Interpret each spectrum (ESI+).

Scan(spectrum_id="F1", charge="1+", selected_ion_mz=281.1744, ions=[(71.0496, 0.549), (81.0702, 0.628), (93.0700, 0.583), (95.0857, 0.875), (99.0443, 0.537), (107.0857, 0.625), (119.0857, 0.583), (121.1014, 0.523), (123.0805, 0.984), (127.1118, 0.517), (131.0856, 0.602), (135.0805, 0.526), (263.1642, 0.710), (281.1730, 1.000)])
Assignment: No annotation. Observed at 3.7 min.

Scan(spectrum_id="F2", charge="1+", selected_ion_mz=178.1226, ions=[(58.0657, 0.193, "C3H8N+ (loss of C8H8O)"), (91.0544, 0.137, "C7H7+ (loss of C4H9NO)"), (119.0493, 0.495, "C8H7O+ (loss of C3H9N)"), (147.0443, 0.040), (161.0602, 0.022), (178.1229, 1.000, "C11H16NO+ precursor")])
Assignment: Composition C11H16NO+; not identified further. Observed at 3.5 min.
Possible structures for C11H16NO [M]+ (probability): (3-formylphenyl)methyl-trimethylazanium, C[N+](C)(C)Cc1cccc(C=O)c1 0.30; (2-formylphenyl)methyl-trimethylazanium, C[N+](C)(C)Cc1ccccc1C=O 0.27; trimethyl(phenacyl)azanium, C[N+](C)(C)CC(=O)c1ccccc1 0.16; (4-formylphenyl)methyl-trimethylazanium, C[N+](C)(C)Cc1ccc(C=O)cc1 0.04; other 0.23

Scan(spectrum_id="F3", charge="1+", selected_ion_mz=311.2215, ions=[(81.0701, 0.581, "C6H9+"), (93.0700, 0.483, "C7H9+"), (95.0857, 0.680, "C7H11+"), (97.1014, 0.444, "C7H13+"), (99.0441, 0.577, "C5H7O2+"), (107.0856, 0.799, "C8H11+"), (111.0806, 0.434, "C7H11O+"), (121.1012, 0.482), (123.0805, 0.441), (125.0962, 0.888), (127.1118, 0.442, "C8H15O+ (loss of C10H16O3)"), (163.1121, 0.421, "C11H15O+ (loss of C7H16O3)"), (275.2005, 1.000, "C18H27O2+ (loss of 2 H2O)"), (293.2107, 0.784, "C18H29O3+ (loss of H2O)")])
Assignment: Composition C18H31O4+; not identified further. Observed at 3.6 min.

Scan(spectrum_id="F4", charge="1+", selected_ion_mz=225.1484, ions=[(81.0702, 0.435, "C6H9+ (loss of C7H12O3)"), (84.9600, 0.448), (85.0650, 0.802, "C5H9O+ (loss of C8H12O2)"), (95.0857, 0.561, "C7H11+ (loss of C6H10O3)"), (99.0443, 0.527, "C5H7O2+ (loss of C8H14O)"), (107.0856, 0.562, "C8H11+ (loss of C5H10O3)"), (123.0806, 0.724), (149.0964, 0.576, "C10H13O+ (loss of C3H8O2)"), (155.1069, 0.809, "C9H15O2+ (loss of C4H6O)"), (162.0077, 0.753), (184.0930, 0.611), (193.0987, 0.495), (207.1384, 1.000, "C13H19O2+ (loss of H2O)"), (225.1485, 0.921, "C13H21O3+ precursor")])
Assignment: Composition C13H21O3+; not identified further. Observed at 3.3 min.

Scan(spectrum_id="F5", charge="1+", selected_ion_mz=227.1281, ions=[(71.0495, 0.186, "C4H7O+ (loss of C8H12O3)"), (81.0701, 0.201, "C6H9+ (loss of C6H10O4)"), (83.0858, 0.194, "C6H11+ (loss of C6H8O4)"), (95.0856, 0.182, "C7H11+ (loss of C5H8O4)"), (97.1013, 0.361, "C7H13+ (loss of C5H6O4)"), (107.0856, 0.287, "C8H11+ (loss of C4H8O4)"), (109.1013, 0.614, "C8H13+ (loss of C4H6O4)"), (123.0805, 0.260), (125.0962, 0.537), (127.1118, 0.193, "C8H15O+ (loss of C4H4O3)"), (151.1120, 0.233, "C10H15O+ (loss of C2H4O3)"), (189.1122, 0.288, "C9H17O4+ (loss of C3H2)"), (209.1536, 0.211), (227.1280, 1.000, "C12H19O4+ precursor")])
Assignment: Composition C12H19O4+; not identified further. May be an in-source fragment. Observed at 3.7 min.

Scan(spectrum_id="F6", charge="1+", selected_ion_mz=351.2165, ions=[(81.0701, 0.095, "C6H9+"), (93.0701, 0.114, "C7H9+"), (95.0856, 0.110, "C7H11+"), (99.0441, 0.164, "C5H7O2+"), (99.0805, 0.100, "C6H11O+"), (101.0599, 0.173, "C5H9O2+"), (107.0857, 0.102, "C8H11+"), (109.1013, 0.091, "C8H13+"), (183.1019, 0.155, "C10H15O3+ (loss of C10H16O2)"), (209.1174, 0.134, "C12H17O3+ (loss of C8H14O2)"), (293.1743, 0.178, "C17H25O4+ (loss of C3H6O)"), (315.1960, 0.089, "C20H27O3+ (loss of 2 H2O)"), (333.2056, 0.160, "C20H29O4+ (loss of H2O)"), (351.2153, 1.000, "C20H31O5+ precursor")])
Assignment: Composition C20H31O5+; not identified further. Observed at 3.6 min.

Scan(spectrum_id="F7", charge="1+", selected_ion_mz=293.2108, ions=[(71.0859, 0.856, "C5H11+"), (81.0701, 0.376, "C6H9+"), (93.0701, 0.356, "C7H9+"), (95.0857, 0.466, "C7H11+ (loss of C11H18O3)"), (99.0806, 1.000, "C6H11O+ (loss of C12H18O2)"), (105.0701, 0.336, "C8H9+ (loss of C10H20O3)"), (107.0856, 0.425, "C8H11+ (loss of C10H18O3)"), (119.0857, 0.373, "C9H11+ (loss of C9H18O3)"), (123.0806, 0.709), (127.1119, 0.347, "C8H15O+ (loss of C10H14O2)"), (247.0855, 0.326), (247.1694, 0.804, "C16H23O2+ (loss of C2H6O)"), (275.2004, 0.464, "C18H27O2+ (loss of H2O)"), (293.2108, 0.339, "C18H29O3+ precursor")])
Assignment: Composition C18H29O3+; not identified further. Observed at 3.5 min.

Scan(spectrum_id="F8", charge="1+", selected_ion_mz=293.2112, ions=[(81.0701, 0.711, "C6H9+"), (93.0700, 0.567, "C7H9+"), (95.0857, 0.748, "C7H11+ (loss of C11H18O3)"), (99.0441, 0.598, "C5H7O2+ (loss of C13H22O)"), (107.0857, 0.738, "C8H11+ (loss of C10H18O3)"), (109.0649, 0.608, "C7H9O+ (loss of C11H20O2)"), (119.0857, 0.595, "C9H11+ (loss of C9H18O3)"), (121.1013, 0.563), (123.0805, 0.613), (149.0963, 0.642, "C10H13O+ (loss of C8H16O2)"), (151.1120, 0.535, "C10H15O+ (loss of C8H14O2)"), (183.1019, 0.612, "C10H15O3+ (loss of C8H14)"), (275.2003, 0.938, "C18H27O2+ (loss of H2O)"), (293.2107, 1.000, "C18H29O3+ precursor")])
Assignment: Composition C18H29O3+; not identified further. Observed at 3.7 min.

Scan(spectrum_id="F9", charge="1+", selected_ion_mz=267.1589, ions=[(81.0701, 0.482, "C6H9+ (loss of C9H14O4)"), (93.0701, 0.473, "C7H9+ (loss of C8H14O4)"), (95.0857, 0.458, "C7H11+ (loss of C8H12O4)"), (97.0650, 0.395, "C6H9O+ (loss of C9H14O3)"), (99.0442, 0.748, "C5H7O2+ (loss of C10H16O2)"), (107.0856, 0.505, "C8H11+ (loss of C7H12O4)"), (119.0858, 0.400, "C9H11+ (loss of C6H12O4)"), (121.1013, 0.748), (181.1227, 0.408, "C11H17O2+ (loss of C4H6O2)"), (191.1069, 0.502, "C12H15O2+ (loss of C3H8O2)"), (209.1173, 0.665, "C12H17O3+ (loss of C3H6O)"), (231.1383, 0.538, "C15H19O2+ (loss of 2 H2O)"), (249.1487, 0.858, "C15H21O3+ (loss of H2O)"), (267.1578, 1.000, "C15H23O4+ precursor")])
Assignment: Composition C15H23O4+; not identified further. Observed at 3.5 min.

Scan(spectrum_id="F10", charge="1+", selected_ion_mz=178.1227, ions=[(58.0657, 0.194, "C3H8N+ (loss of C8H8O)"), (91.0543, 0.120, "C7H7+ (loss of C4H9NO)"), (119.0493, 0.480, "C8H7O+ (loss of C3H9N)"), (133.1012, 0.021), (147.0443, 0.032), (161.0603, 0.020), (178.1228, 1.000, "C11H16NO+ precursor")])
Assignment: Composition C11H16NO+; not identified further. Observed at 3.3 min.
Possible structures for C11H16NO [M]+ (probability): (2-formylphenyl)methyl-trimethylazanium, C[N+](C)(C)Cc1ccccc1C=O 0.16; trimethyl(phenacyl)azanium, C[N+](C)(C)CC(=O)c1ccccc1 0.09; (3-formylphenyl)methyl-trimethylazanium, C[N+](C)(C)Cc1cccc(C=O)c1 0.06; other 0.69

Scan(spectrum_id="F11", charge="1+", selected_ion_mz=327.2165, ions=[(81.0701, 0.431, "C6H9+"), (95.0857, 0.621, "C7H11+"), (99.0442, 0.661), (107.0857, 0.512, "C8H11+"), (109.1013, 0.450, "C8H13+"), (123.0805, 0.427), (125.0962, 0.502), (155.1069, 0.676, "C9H15O2+ (loss of C9H16O3)"), (163.1120, 1.000, "C11H15O+ (loss of C7H16O4)"), (193.1225, 0.561, "C12H17O2+ (loss of C6H14O3)"), (205.1227, 0.718), (223.1332, 0.733, "C13H19O3+ (loss of C5H12O2)"), (249.1851, 0.586), (291.1951, 0.980)])
Assignment: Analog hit: FA 18:3;O2 | [M+H-H2O]+ | delta +34.0055 | +H2O2. Ion formula C18H31O5+. The scaffold is a hypothesis. Observed at 3.5 min.

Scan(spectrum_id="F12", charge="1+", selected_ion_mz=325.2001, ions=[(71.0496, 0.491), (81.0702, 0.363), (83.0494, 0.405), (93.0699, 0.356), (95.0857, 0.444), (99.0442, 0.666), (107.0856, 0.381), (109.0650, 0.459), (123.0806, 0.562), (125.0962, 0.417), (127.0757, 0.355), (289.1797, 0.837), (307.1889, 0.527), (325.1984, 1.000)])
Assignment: Unknown. Observed at 3.3 min.

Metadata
Sample origin: Homo sapiens
Mass spectrometer: Q Exactive
Extract: ethanol-water (9:1)
Method: C18 positive ESI, Q Exactive
Clinical group: healthy
Material: nasal cavity
Dataset: Amerindians UrbanizationGradient
